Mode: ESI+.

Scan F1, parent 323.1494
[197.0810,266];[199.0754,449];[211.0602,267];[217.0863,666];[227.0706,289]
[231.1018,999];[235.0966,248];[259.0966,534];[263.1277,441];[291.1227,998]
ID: The ion is C17H23O6+. Estimated probability 1.00. Retention time: 568 s.
Peak assignments: 291.1227 C16H19O5+ (loss of CH4O); 263.1277 C15H19O4+ (loss of C2H4O2); 259.0966 C15H15O4+ (loss of C2H8O2); 235.0966 C13H15O4+ (loss of C4H8O2); 231.1018 C14H15O3+ (loss of C3H8O3); 227.0706 C14H11O3+ (loss of C3H12O3); 217.0863 C13H13O3+; 211.0602 C10H11O5+; 197.0810 C10H13O4+

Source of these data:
Source given for the study: environmental samples
Instrument: Q Exactive
Sample: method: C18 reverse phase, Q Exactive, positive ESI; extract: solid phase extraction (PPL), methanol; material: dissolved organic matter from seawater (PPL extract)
Project: Lab ETNP 2017 and 2018
Keywords: DOM, marine metabolomes
